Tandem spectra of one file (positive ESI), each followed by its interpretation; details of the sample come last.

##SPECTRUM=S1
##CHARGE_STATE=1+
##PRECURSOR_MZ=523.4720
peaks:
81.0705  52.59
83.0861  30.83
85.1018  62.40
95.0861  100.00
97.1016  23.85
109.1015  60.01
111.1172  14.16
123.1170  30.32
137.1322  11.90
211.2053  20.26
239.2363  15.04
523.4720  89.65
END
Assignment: Best ion formula, uncertain: C33H63O4+. RT 31.7 min.
Assigned peaks: 81.0705: C6H9+ | 83.0861: C6H11+ | 85.1018: C6H13+ | 95.0861: C7H11+ | 97.1016: C7H13+ | 109.1015: C8H13+ | 111.1172: C8H15+ | 123.1170: C9H15+ | 137.1322: C10H17+ | 523.4720: C33H63O4+ (precursor)

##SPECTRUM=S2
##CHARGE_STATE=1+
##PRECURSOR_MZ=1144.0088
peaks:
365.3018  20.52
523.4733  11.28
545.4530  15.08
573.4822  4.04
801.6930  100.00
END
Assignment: Unassigned. RT 31.8 min.

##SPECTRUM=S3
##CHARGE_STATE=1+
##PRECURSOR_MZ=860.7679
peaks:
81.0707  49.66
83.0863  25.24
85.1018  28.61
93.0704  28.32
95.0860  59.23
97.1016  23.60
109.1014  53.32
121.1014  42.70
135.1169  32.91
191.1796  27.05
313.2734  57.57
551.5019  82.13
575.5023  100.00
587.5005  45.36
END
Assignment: triacylglycerol; TG 51:3; C54H98O6; [M+NH4]+. RT 31.8 min.
Assigned peaks: 81.0707: C6H9+ | 83.0863: C6H11+ | 85.1018: C6H13+ | 93.0704: C7H9+ | 95.0860: C7H11+ | 97.1016: C7H13+ | 109.1014: C8H13+ | 121.1014: C9H13+ | 135.1169: C10H15+ | 191.1796: C14H23+

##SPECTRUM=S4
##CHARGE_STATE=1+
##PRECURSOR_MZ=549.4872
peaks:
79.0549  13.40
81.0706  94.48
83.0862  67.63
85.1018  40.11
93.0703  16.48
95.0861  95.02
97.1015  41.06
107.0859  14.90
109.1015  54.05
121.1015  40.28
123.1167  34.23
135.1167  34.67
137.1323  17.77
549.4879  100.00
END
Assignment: C35H65O4+; most likely C35H66O5 as [M+H-H2O]+. No structure assigned. RT 31.9 min.
Assigned peaks: 79.0549: C6H7+ | 81.0706: C6H9+ | 83.0862: C6H11+ | 85.1018: C6H13+ | 93.0703: C7H9+ | 95.0861: C7H11+ | 97.1015: C7H13+ | 107.0859: C8H11+ | 109.1015: C8H13+ | 121.1015: C9H13+ | 123.1167: C9H15+ | 135.1167: C10H15+ | 137.1323: C10H17+ | 549.4879: C35H65O4+ (precursor)

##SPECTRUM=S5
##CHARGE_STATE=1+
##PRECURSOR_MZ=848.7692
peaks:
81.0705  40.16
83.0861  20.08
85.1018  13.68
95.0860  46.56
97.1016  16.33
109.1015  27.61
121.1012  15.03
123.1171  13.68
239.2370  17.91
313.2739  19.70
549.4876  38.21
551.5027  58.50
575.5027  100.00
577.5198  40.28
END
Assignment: [M+NH4]+ of TG 50:2, C53H98O6 (rule-based lipid annotation). Sum composition; the individual chains are not resolved. RT 31.9 min.
Assigned peaks: 81.0705: C6H9+ | 83.0861: C6H11+ | 85.1018: C6H13+ | 95.0860: C7H11+ | 97.1016: C7H13+ | 109.1015: C8H13+ | 121.1012: C9H13+ | 123.1171: C9H15+ | 239.2370: C16H31O+ | 313.2739: C19H37O3+ | 577.5198: C37H69O4+

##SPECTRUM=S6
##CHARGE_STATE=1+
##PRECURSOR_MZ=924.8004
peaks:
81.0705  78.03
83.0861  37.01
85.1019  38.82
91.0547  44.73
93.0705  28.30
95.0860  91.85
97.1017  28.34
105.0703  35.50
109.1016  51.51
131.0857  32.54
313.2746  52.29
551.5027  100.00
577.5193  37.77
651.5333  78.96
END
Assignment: Lipid: TG 56:6 (C59H102O6, [M+NH4]+). Sum composition; the individual chains are not resolved. RT 31.9 min.
Assigned peaks: 81.0705: C6H9+ | 83.0861: C6H11+ | 85.1019: C6H13+ | 91.0547: C7H7+ | 93.0705: C7H9+ | 95.0860: C7H11+ | 97.1017: C7H13+ | 105.0703: C8H9+ | 109.1016: C8H13+ | 131.0857: C10H11+ | 313.2746: C19H37O3+ | 577.5193: C37H69O4+

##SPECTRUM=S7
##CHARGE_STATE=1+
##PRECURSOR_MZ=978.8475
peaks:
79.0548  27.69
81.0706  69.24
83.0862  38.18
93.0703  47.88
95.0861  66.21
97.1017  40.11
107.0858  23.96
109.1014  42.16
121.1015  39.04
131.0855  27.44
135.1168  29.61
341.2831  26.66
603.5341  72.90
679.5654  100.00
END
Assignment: triacylglycerol; TG 60:7; C63H108O6; [M+NH4]+. RT 31.9 min.
Assigned peaks: 79.0548: C6H7+ | 81.0706: C6H9+ | 83.0862: C6H11+ | 93.0703: C7H9+ | 95.0861: C7H11+ | 97.1017: C7H13+ | 107.0858: C8H11+ | 109.1014: C8H13+ | 121.1015: C9H13+ | 131.0855: C10H11+ | 135.1168: C10H15+

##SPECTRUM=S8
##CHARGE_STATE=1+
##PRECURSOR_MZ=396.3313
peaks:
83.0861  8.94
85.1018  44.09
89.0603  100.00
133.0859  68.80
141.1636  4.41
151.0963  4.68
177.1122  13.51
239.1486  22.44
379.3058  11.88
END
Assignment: C20H46NO6+; most likely C20H42O6 as [M+NH4]+. No structure assigned. Likely class: Organooxygen compounds. RT 31.9 min.
Assigned peaks: 83.0861: C6H11+ | 85.1018: C6H13+ | 89.0603: C4H9O2+ | 133.0859: C6H13O3+ | 141.1636: C10H21+ | 151.0963: C6H15O4+ | 177.1122: C8H17O4+ | 379.3058: C20H43O6+
Possible structures for C20H42O6 [M+NH4]+ (probability): 52% 2-[2-[2-[2-(2-decoxyethoxy)ethoxy]ethoxy]ethoxy]ethanol, CCCCCCCCCCOCCOCCOCCOCCOCCO | 6% CCCCC(C)CCCCOCCOCCOCCOCCOCCO | 5% CCCCCCC(C)CCOCCOCCOCCOCCOCCO | 4% CC(C)CCCCCCCOCCOCCOCCOCCOCCO | 4% CCCCCC(C)CCCOCCOCCOCCOCCOCCO | 29% other

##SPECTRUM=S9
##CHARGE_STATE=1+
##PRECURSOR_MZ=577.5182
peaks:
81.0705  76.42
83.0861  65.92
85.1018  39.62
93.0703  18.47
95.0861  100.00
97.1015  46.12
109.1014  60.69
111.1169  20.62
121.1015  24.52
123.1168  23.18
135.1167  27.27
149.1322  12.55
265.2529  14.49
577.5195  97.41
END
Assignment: The ion is C37H69O4+. RT 31.9 min.
Assigned peaks: 81.0705: C6H9+ | 83.0861: C6H11+ | 85.1018: C6H13+ | 93.0703: C7H9+ | 95.0861: C7H11+ | 97.1015: C7H13+ | 109.1014: C8H13+ | 111.1169: C8H15+ | 121.1015: C9H13+ | 123.1168: C9H15+ | 135.1167: C10H15+ | 149.1322: C11H17+ | 265.2529: C18H33O+ | 577.5195: C37H69O4+ (precursor)

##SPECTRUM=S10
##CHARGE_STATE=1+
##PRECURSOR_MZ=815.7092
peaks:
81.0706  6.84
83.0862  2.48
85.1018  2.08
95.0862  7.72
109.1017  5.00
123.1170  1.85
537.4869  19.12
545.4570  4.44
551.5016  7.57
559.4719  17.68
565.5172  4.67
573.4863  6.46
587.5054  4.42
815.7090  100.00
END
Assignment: Best ion formula, uncertain: C50H96NaO6+. RT 32.0 min.
Assigned peaks: 81.0706: C6H9+ | 83.0862: C6H11+ | 85.1018: C6H13+ | 95.0862: C7H11+ | 109.1017: C8H13+ | 123.1170: C9H15+ | 537.4869: C32H66NaO4+ | 545.4570: C33H62NaO4+ | 551.5016: C33H68NaO4+ | 559.4719: C34H64NaO4+ | 565.5172: C34H70NaO4+ | 573.4863: C35H66NaO4+ | 815.7090: C50H96NaO6+ (precursor)

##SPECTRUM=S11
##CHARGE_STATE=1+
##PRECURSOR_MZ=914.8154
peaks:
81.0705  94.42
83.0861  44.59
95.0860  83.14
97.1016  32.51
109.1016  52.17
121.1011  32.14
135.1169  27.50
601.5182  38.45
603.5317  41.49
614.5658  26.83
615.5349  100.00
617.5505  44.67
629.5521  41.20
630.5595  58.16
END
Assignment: triacylglycerol; TG 55:4; C58H104O6; [M+NH4]+. RT 32.0 min.
Assigned peaks: 81.0705: C6H9+ | 83.0861: C6H11+ | 95.0860: C7H11+ | 97.1016: C7H13+ | 109.1016: C8H13+ | 121.1011: C9H13+ | 135.1169: C10H15+ | 614.5658: C41H74O3+• | 629.5521: C41H73O4+ | 630.5595: C41H74O4+•

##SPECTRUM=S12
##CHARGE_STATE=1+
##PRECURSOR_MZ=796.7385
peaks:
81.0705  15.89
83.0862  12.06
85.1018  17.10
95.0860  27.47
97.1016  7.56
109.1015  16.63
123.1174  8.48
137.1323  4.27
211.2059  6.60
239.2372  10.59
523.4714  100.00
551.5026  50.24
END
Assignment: Level 3: TG 46:0 | C49H94O6 | [M+NH4]+. RT 32.0 min.
Assigned peaks: 81.0705: C6H9+ | 83.0862: C6H11+ | 85.1018: C6H13+ | 95.0860: C7H11+ | 97.1016: C7H13+ | 109.1015: C8H13+ | 123.1174: C9H15+ | 137.1323: C10H17+ | 211.2059: C14H27O+ | 239.2372: C16H31O+

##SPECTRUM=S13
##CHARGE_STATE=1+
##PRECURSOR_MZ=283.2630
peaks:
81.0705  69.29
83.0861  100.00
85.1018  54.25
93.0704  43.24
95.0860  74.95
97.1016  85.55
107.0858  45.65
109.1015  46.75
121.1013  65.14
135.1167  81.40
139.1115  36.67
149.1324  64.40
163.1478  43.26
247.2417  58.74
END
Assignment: The ion is C18H35O2+. RT 32.0 min.
Assigned peaks: 81.0705: C6H9+ | 83.0861: C6H11+ | 85.1018: C6H13+ | 93.0704: C7H9+ | 95.0860: C7H11+ | 97.1016: C7H13+ | 107.0858: C8H11+ | 109.1015: C8H13+ | 121.1013: C9H13+ | 135.1167: C10H15+ | 139.1115: C9H15O+ | 149.1324: C11H17+

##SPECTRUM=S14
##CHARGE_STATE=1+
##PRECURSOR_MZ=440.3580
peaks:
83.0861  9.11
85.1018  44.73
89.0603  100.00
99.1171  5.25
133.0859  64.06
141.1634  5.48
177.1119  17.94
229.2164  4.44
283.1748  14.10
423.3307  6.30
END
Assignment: C22H50NO7+; most likely C22H46O7 as [M+NH4]+. No structure assigned. RT 32.0 min.
Assigned peaks: 83.0861: C6H11+ | 85.1018: C6H13+ | 89.0603: C4H9O2+ | 99.1171: C7H15+ | 133.0859: C6H13O3+ | 141.1634: C10H21+ | 177.1119: C8H17O4+ | 229.2164: C14H29O2+
Possible structures for C22H46O7 [M+NH4]+ (probability): 45% CCCCCCCCCCOCCOCCOCCOCCOCCOCCO | 6% CC(C)CCCCCCCOCCOCCOCCOCCOCCOCCO | 49% other

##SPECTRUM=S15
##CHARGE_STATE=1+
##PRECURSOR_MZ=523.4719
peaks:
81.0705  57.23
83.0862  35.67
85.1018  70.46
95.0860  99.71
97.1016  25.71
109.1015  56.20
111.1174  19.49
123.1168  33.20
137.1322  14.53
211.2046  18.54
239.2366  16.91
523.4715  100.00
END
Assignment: Best ion formula, uncertain: C33H63O4+. RT 32.1 min.
Assigned peaks: 81.0705: C6H9+ | 83.0862: C6H11+ | 85.1018: C6H13+ | 95.0860: C7H11+ | 97.1016: C7H13+ | 109.1015: C8H13+ | 111.1174: C8H15+ | 123.1168: C9H15+ | 137.1322: C10H17+ | 523.4715: C33H63O4+ (precursor)

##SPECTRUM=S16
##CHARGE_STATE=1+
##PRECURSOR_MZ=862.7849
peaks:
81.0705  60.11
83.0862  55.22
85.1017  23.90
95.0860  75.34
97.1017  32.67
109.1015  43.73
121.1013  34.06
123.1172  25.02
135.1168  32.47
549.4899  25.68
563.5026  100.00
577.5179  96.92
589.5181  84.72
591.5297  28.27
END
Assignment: Level 3: TG 51:2 | C54H100O6 | [M+NH4]+. RT 32.1 min.
Assigned peaks: 81.0705: C6H9+ | 83.0862: C6H11+ | 85.1017: C6H13+ | 95.0860: C7H11+ | 97.1017: C7H13+ | 109.1015: C8H13+ | 121.1013: C9H13+ | 123.1172: C9H15+ | 135.1168: C10H15+ | 549.4899: C35H65O4+

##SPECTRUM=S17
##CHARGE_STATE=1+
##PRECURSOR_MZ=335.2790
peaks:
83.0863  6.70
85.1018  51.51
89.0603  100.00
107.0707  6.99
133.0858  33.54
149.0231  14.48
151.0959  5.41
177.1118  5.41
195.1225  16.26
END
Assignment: C18H39O5+; most likely C18H38O5 as [M+H]+. No structure assigned. RT 32.1 min.
Assigned peaks: 83.0863: C6H11+ | 85.1018: C6H13+ | 107.0707: C4H11O3+ | 195.1225: C8H19O5+
Possible structures for C18H38O5 [M+H]+ (probability): 30% 2-[2-[2-(2-decoxyethoxy)ethoxy]ethoxy]ethanol, CCCCCCCCCCOCCOCCOCCOCCO | 7% 2-[2-[2-[2-(3-methylnonoxy)ethoxy]ethoxy]ethoxy]ethanol, CCCCCCC(C)CCOCCOCCOCCOCCO | 6% 2-[2-[2-[2-(8-methylnonoxy)ethoxy]ethoxy]ethoxy]ethanol, CC(C)CCCCCCCOCCOCCOCCOCCO | 3% 2-[2-[2-[2-(7-methylnonoxy)ethoxy]ethoxy]ethoxy]ethanol, CCC(C)CCCCCCOCCOCCOCCOCCO | 54% other

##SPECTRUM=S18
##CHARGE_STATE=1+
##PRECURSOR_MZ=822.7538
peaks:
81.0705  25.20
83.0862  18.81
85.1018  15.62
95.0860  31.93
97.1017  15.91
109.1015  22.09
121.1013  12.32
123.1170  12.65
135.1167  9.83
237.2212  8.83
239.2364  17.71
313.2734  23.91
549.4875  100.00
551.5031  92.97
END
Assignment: triacylglycerol; TG 48:1; C51H96O6; [M+NH4]+. RT 32.1 min.
Assigned peaks: 81.0705: C6H9+ | 83.0862: C6H11+ | 85.1018: C6H13+ | 95.0860: C7H11+ | 97.1017: C7H13+ | 109.1015: C8H13+ | 121.1013: C9H13+ | 123.1170: C9H15+ | 135.1167: C10H15+ | 237.2212: C16H29O+

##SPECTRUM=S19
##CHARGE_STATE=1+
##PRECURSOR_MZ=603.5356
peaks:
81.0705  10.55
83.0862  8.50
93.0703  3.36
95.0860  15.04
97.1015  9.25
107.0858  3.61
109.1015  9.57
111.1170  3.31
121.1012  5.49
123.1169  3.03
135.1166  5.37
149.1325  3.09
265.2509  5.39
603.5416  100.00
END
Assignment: Formula only (level 4): ion C39H71O4+; adduct uncertain. RT 32.2 min.
Assigned peaks: 81.0705: C6H9+ | 83.0862: C6H11+ | 93.0703: C7H9+ | 95.0860: C7H11+ | 97.1015: C7H13+ | 107.0858: C8H11+ | 109.1015: C8H13+ | 111.1170: C8H15+ | 121.1012: C9H13+ | 123.1169: C9H15+ | 135.1166: C10H15+ | 149.1325: C11H17+ | 603.5416: C39H71O4+ (precursor)

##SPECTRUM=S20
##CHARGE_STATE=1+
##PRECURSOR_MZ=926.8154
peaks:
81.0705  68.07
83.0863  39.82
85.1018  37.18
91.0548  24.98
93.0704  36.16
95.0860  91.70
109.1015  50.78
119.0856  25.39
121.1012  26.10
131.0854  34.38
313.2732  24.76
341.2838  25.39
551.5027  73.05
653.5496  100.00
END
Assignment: Level 3: TG 56:5 | C59H104O6 | [M+NH4]+. RT 32.2 min.
Assigned peaks: 81.0705: C6H9+ | 83.0863: C6H11+ | 85.1018: C6H13+ | 91.0548: C7H7+ | 93.0704: C7H9+ | 95.0860: C7H11+ | 109.1015: C8H13+ | 119.0856: C9H11+ | 121.1012: C9H13+ | 131.0854: C10H11+

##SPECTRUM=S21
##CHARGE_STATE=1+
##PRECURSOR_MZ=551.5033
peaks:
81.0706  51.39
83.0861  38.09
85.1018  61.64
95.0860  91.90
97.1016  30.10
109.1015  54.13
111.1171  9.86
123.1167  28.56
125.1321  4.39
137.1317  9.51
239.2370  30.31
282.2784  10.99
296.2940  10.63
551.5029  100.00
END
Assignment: The ion is C35H67O4+. RT 32.2 min.
Assigned peaks: 81.0706: C6H9+ | 83.0861: C6H11+ | 85.1018: C6H13+ | 95.0860: C7H11+ | 97.1016: C7H13+ | 109.1015: C8H13+ | 111.1171: C8H15+ | 123.1167: C9H15+ | 125.1321: C9H17+ | 239.2370: C16H31O+ | 551.5029: C35H67O4+ (precursor)

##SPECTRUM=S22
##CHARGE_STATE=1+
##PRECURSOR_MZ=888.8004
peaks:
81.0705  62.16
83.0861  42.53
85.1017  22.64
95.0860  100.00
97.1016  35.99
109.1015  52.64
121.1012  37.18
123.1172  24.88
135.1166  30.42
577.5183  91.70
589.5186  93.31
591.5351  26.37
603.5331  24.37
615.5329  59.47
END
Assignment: [M+NH4]+ of TG 53:3, C56H102O6 (rule-based lipid annotation). RT 32.2 min.
Assigned peaks: 81.0705: C6H9+ | 83.0861: C6H11+ | 85.1017: C6H13+ | 95.0860: C7H11+ | 97.1016: C7H13+ | 109.1015: C8H13+ | 121.1012: C9H13+ | 123.1172: C9H15+ | 135.1166: C10H15+ | 591.5351: C38H71O4+

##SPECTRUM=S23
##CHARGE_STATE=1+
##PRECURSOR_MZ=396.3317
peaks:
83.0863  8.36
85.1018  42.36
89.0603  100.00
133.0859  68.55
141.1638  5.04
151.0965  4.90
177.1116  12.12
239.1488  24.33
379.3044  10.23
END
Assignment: C20H46NO6+; most likely C20H42O6 as [M+NH4]+. No structure assigned. RT 32.2 min.
Assigned peaks: 83.0863: C6H11+ | 85.1018: C6H13+ | 89.0603: C4H9O2+ | 133.0859: C6H13O3+ | 141.1638: C10H21+ | 151.0965: C6H15O4+
Possible structures for C20H42O6 [M+NH4]+ (probability): 52% 2-[2-[2-[2-(2-decoxyethoxy)ethoxy]ethoxy]ethoxy]ethanol, CCCCCCCCCCOCCOCCOCCOCCOCCO | 6% CCCCC(C)CCCCOCCOCCOCCOCCOCCO | 5% CCCCCCC(C)CCOCCOCCOCCOCCOCCO | 4% CC(C)CCCCCCCOCCOCCOCCOCCOCCO | 4% CCCCCC(C)CCCOCCOCCOCCOCCOCCO | 29% other

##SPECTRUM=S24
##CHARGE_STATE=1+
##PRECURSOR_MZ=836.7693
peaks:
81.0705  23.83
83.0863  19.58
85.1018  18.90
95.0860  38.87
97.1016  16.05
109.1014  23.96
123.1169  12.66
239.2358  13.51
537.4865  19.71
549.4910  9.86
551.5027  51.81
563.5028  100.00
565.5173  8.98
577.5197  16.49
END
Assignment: [M+NH4]+ of TG 49:1, C52H98O6 (rule-based lipid annotation). RT 32.2 min.
Assigned peaks: 81.0705: C6H9+ | 83.0863: C6H11+ | 85.1018: C6H13+ | 95.0860: C7H11+ | 97.1016: C7H13+ | 109.1014: C8H13+ | 123.1169: C9H15+ | 549.4910: C35H65O4+ | 577.5197: C37H69O4+

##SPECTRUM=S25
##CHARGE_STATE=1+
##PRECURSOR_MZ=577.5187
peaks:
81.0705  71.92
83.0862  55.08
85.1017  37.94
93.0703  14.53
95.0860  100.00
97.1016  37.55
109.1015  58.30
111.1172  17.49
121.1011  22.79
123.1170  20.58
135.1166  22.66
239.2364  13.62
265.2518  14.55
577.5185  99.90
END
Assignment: The ion is C37H69O4+. RT 32.3 min.
Assigned peaks: 81.0705: C6H9+ | 83.0862: C6H11+ | 85.1017: C6H13+ | 93.0703: C7H9+ | 95.0860: C7H11+ | 97.1016: C7H13+ | 109.1015: C8H13+ | 111.1172: C8H15+ | 121.1011: C9H13+ | 123.1170: C9H15+ | 135.1166: C10H15+ | 577.5185: C37H69O4+ (precursor)

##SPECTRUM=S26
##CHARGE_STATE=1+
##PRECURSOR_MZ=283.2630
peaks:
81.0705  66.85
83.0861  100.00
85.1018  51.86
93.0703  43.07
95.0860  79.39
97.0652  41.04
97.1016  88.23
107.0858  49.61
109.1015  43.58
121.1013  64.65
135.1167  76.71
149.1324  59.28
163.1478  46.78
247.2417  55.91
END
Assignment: The ion is C18H35O2+. RT 32.3 min.
Assigned peaks: 81.0705: C6H9+ | 83.0861: C6H11+ | 85.1018: C6H13+ | 93.0703: C7H9+ | 95.0860: C7H11+ | 97.0652: C6H9O+ | 97.1016: C7H13+ | 107.0858: C8H11+ | 109.1015: C8H13+ | 121.1013: C9H13+ | 135.1167: C10H15+ | 149.1324: C11H17+

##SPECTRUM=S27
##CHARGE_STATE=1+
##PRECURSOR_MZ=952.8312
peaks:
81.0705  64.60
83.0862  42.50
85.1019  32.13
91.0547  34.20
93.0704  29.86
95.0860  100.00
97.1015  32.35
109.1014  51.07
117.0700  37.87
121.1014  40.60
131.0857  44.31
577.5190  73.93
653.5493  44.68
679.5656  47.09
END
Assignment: [M+NH4]+ of TG 58:6, C61H106O6 (rule-based lipid annotation). RT 32.3 min.
Assigned peaks: 81.0705: C6H9+ | 83.0862: C6H11+ | 85.1019: C6H13+ | 91.0547: C7H7+ | 93.0704: C7H9+ | 95.0860: C7H11+ | 97.1015: C7H13+ | 109.1014: C8H13+ | 117.0700: C9H9+ | 121.1014: C9H13+ | 131.0857: C10H11+

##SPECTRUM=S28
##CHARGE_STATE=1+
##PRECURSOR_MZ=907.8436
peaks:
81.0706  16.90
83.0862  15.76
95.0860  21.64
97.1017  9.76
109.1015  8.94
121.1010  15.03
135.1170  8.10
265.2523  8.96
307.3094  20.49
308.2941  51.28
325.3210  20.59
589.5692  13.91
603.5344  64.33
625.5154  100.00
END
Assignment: The ion is C56H111N2O6+. Another ion of the same compound would help confirm this. RT 32.3 min.
Assigned peaks: 81.0706: C6H9+ | 83.0862: C6H11+ | 95.0860: C7H11+ | 97.1017: C7H13+ | 109.1015: C8H13+ | 121.1010: C9H13+ | 135.1170: C10H15+ | 589.5692: C38H73N2O2+ | 603.5344: C34H71N2O6+ | 625.5154: C36H69N2O6+

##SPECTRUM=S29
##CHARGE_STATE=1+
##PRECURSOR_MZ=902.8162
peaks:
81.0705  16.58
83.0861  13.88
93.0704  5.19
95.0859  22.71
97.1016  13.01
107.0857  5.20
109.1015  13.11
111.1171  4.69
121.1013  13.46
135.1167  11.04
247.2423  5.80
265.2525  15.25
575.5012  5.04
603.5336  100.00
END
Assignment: [M+NH4]+ of TG 54:3, C57H104O6 (rule-based lipid annotation). RT 32.3 min.
Assigned peaks: 81.0705: C6H9+ | 83.0861: C6H11+ | 93.0704: C7H9+ | 95.0859: C7H11+ | 97.1016: C7H13+ | 107.0857: C8H11+ | 109.1015: C8H13+ | 111.1171: C8H15+ | 121.1013: C9H13+ | 135.1167: C10H15+ | 247.2423: C18H31+

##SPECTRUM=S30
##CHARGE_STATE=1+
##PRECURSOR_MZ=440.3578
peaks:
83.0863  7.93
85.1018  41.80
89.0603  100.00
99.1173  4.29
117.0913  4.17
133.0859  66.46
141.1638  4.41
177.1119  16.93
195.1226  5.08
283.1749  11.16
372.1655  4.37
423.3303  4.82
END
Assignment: C22H50NO7+; most likely C22H46O7 as [M+NH4]+. No structure assigned. RT 32.3 min.
Assigned peaks: 83.0863: C6H11+ | 85.1018: C6H13+ | 89.0603: C4H9O2+ | 99.1173: C7H15+ | 117.0913: C6H13O2+ | 133.0859: C6H13O3+ | 141.1638: C10H21+ | 177.1119: C8H17O4+ | 195.1226: C8H19O5+
Possible structures for C22H46O7 [M+NH4]+ (probability): 45% CCCCCCCCCCOCCOCCOCCOCCOCCOCCO | 6% CC(C)CCCCCCCOCCOCCOCCOCCOCCOCCO | 49% other

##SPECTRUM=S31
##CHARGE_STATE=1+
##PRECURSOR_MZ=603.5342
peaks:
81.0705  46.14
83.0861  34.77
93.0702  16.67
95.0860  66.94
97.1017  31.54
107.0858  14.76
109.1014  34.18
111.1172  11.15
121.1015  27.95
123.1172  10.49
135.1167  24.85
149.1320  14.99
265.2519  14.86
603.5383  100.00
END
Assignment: The ion is C39H71O4+. RT 32.4 min.
Assigned peaks: 81.0705: C6H9+ | 83.0861: C6H11+ | 93.0702: C7H9+ | 95.0860: C7H11+ | 97.1017: C7H13+ | 107.0858: C8H11+ | 109.1014: C8H13+ | 111.1172: C8H15+ | 121.1015: C9H13+ | 123.1172: C9H15+ | 135.1167: C10H15+ | 149.1320: C11H17+ | 603.5383: C39H71O4+ (precursor)

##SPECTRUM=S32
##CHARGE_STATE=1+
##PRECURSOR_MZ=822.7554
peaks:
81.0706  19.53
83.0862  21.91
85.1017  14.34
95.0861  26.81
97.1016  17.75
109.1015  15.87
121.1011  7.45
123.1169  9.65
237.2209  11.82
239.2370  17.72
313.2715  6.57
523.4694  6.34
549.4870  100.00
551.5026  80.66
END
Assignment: [M+NH4]+ of TG 48:1, C51H96O6 (rule-based lipid annotation). RT 32.4 min.
Assigned peaks: 81.0706: C6H9+ | 83.0862: C6H11+ | 85.1017: C6H13+ | 95.0861: C7H11+ | 97.1016: C7H13+ | 109.1015: C8H13+ | 121.1011: C9H13+ | 123.1169: C9H15+ | 239.2370: C16H31O+

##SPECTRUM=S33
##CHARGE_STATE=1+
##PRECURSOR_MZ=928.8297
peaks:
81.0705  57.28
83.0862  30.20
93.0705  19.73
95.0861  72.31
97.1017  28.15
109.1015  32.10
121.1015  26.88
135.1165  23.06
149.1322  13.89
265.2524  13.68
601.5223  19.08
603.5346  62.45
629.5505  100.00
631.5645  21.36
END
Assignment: Lipid: TG 56:4 (C59H106O6, [M+NH4]+). RT 32.5 min.
Assigned peaks: 81.0705: C6H9+ | 83.0862: C6H11+ | 93.0705: C7H9+ | 95.0861: C7H11+ | 97.1017: C7H13+ | 109.1015: C8H13+ | 121.1015: C9H13+ | 135.1165: C10H15+ | 149.1322: C11H17+ | 601.5223: C39H69O4+

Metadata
Sample origin: Homo sapiens
Instrument: Exactive (Thermo Scientific)
Treatment: palmitate
Strain: HepG2
Extract: chloroform/methanol
Material: hepatoma cells
Title: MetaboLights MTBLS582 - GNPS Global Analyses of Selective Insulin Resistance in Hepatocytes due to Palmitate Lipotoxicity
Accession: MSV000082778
